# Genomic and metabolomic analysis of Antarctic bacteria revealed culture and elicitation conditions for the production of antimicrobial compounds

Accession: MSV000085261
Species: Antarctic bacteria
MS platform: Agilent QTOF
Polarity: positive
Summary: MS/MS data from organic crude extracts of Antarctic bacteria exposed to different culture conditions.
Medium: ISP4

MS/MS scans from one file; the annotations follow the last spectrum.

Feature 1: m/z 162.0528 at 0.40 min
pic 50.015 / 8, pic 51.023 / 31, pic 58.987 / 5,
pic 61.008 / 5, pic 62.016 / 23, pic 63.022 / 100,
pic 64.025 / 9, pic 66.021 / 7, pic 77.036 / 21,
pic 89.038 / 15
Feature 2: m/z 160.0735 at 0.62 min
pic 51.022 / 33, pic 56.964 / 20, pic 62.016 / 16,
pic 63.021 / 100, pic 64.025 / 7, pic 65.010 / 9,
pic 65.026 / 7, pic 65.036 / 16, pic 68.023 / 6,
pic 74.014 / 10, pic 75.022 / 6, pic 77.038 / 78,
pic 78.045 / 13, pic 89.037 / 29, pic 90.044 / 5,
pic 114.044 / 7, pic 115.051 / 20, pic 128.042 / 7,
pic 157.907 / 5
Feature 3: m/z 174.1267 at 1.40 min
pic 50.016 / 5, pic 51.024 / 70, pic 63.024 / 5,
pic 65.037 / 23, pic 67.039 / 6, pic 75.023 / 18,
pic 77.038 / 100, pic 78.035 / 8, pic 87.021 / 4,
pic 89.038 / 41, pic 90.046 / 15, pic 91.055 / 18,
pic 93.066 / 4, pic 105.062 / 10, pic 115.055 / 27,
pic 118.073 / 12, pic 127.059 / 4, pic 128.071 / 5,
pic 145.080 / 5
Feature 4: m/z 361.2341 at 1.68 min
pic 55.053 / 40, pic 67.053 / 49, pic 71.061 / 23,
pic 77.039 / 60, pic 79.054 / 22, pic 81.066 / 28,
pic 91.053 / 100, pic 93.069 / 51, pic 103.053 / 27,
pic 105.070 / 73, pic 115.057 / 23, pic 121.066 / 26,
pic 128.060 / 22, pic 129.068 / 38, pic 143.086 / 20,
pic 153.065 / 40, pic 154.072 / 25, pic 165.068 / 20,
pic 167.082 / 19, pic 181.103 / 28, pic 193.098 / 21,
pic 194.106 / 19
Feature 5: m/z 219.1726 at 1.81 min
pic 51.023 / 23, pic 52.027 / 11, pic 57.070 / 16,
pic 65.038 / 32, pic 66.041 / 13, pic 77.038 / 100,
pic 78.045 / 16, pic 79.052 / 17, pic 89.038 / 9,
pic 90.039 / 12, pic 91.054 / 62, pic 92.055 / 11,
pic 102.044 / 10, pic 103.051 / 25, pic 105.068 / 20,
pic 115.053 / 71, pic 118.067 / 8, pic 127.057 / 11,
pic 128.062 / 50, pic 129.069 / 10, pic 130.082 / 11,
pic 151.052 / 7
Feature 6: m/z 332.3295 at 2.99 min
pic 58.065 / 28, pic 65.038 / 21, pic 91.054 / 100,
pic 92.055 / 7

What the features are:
1 (162.0528): The ion is C9H8NO2+.
Annotated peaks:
- m/z 89.038 C7H5+ (loss of C2H3NO2)
- m/z 63.022 C5H3+ (loss of C4H5NO2)
- m/z 51.023 C4H3+
2 (160.0735): The ion is C10H10NO+.
Annotated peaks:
- m/z 89.037 C7H5+ (loss of C3H5NO)
- m/z 77.038 C6H5+ (loss of C4H5NO)
- m/z 63.021 C5H3+ (loss of C5H7NO)
- m/z 51.022 C4H3+
3 (174.1267): The ion is C12H16N+.
Annotated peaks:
- m/z 115.055 C9H7+ (loss of C3H9N)
- m/z 91.055 C7H7+ (loss of C5H9N)
- m/z 89.038 C7H5+ (loss of C5H11N)
- m/z 78.035 C5H4N+ (loss of C7H12)
- m/z 77.038 C6H5+ (loss of C6H11N)
- m/z 51.024 C4H3+
4 (361.2341): Tentative composition C22H33O4+.
Annotated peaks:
- m/z 165.068 C13H9+
- m/z 143.086 C11H11+
- m/z 129.068 C10H9+
- m/z 121.066 C8H9O+
- m/z 105.070 C8H9+
- m/z 103.053 C8H7+
- m/z 93.069 C7H9+
- m/z 91.053 C7H7+
- m/z 79.054 C6H7+
- m/z 77.039 C6H5+
- m/z 67.053 C5H7+
- m/z 55.053 C4H7+
5 (219.1726): The ion is C15H23O+.
Annotated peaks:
- m/z 115.053 C9H7+
- m/z 91.054 C7H7+
- m/z 89.038 C7H5+
- m/z 77.038 C6H5+
- m/z 65.038 C5H5+
- m/z 57.070 C4H9+
- m/z 51.023 C4H3+
6 (332.3295): Benzyl-dimethyl-tetradecylammonium, CCCCCCCCCCCCCC[N+](C)(C)Cc1ccccc1 or a close isomer (C23H42N, [M]+).
Annotated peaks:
- m/z 91.054 C7H7+
- m/z 65.038 C5H5+
- m/z 58.065 C3H8N+
Structure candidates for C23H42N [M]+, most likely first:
- Benzyl-dimethyl-tetradecylammonium, CCCCCCCCCCCCCC[N+](C)(C)Cc1ccccc1 (0.93)
- something else (0.07)
